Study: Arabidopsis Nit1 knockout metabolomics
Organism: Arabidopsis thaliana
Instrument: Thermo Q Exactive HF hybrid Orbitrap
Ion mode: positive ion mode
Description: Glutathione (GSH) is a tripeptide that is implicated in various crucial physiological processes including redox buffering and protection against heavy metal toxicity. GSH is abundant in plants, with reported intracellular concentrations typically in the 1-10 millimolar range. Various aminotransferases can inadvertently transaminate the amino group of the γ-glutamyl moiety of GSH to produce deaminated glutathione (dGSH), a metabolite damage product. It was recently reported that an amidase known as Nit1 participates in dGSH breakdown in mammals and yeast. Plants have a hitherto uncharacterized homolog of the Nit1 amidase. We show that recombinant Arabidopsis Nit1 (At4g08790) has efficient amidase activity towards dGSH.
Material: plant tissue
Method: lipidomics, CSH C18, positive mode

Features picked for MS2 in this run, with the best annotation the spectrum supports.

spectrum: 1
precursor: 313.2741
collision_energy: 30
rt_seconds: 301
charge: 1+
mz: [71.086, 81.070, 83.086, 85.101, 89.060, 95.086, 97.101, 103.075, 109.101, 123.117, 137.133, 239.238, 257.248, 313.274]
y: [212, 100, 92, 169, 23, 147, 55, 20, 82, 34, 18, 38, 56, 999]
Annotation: The ion is C19H37O3+. Class: Glycerolipids.

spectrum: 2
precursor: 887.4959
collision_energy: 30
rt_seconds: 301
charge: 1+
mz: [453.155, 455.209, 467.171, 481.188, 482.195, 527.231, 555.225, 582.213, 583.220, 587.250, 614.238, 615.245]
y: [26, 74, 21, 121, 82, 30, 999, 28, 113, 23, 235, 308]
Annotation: No annotation.

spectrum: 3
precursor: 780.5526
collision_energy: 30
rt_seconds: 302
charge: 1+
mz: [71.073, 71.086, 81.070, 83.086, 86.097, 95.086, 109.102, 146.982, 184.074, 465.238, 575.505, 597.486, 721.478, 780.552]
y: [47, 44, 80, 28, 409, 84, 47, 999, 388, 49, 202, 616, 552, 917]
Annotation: Likely formula C42H80NO8P ([M+Na]+, ion C42H80NNaO8P+). Class: Glycerophospholipids.

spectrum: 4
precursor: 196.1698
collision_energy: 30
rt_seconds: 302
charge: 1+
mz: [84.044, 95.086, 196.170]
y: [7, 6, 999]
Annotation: Assigned ions: 95.086 C7H11+, 84.044 C4H6NO+. The ion is C12H22NO+.

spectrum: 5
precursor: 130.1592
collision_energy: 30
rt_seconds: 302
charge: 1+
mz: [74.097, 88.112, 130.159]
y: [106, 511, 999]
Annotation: Fragment formulas: 88.112 C5H14N+, 74.097 C4H12N+. The ion is C8H20N+. Class: Organonitrogen compounds.

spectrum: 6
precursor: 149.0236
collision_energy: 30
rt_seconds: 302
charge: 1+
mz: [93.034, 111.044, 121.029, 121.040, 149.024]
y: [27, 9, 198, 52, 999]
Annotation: The ion is C8H5O3+.

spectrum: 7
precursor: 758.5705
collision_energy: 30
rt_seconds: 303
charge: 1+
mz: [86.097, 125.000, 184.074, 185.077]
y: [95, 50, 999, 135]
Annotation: PC 34:2, C42H80NO8P, [M+H]+; phosphatidylcholine by its class-specific fragments. Sum composition; the individual chains are not resolved.

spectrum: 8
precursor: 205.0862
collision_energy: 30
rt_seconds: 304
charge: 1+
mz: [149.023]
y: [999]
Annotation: The ion is C12H13O3+.
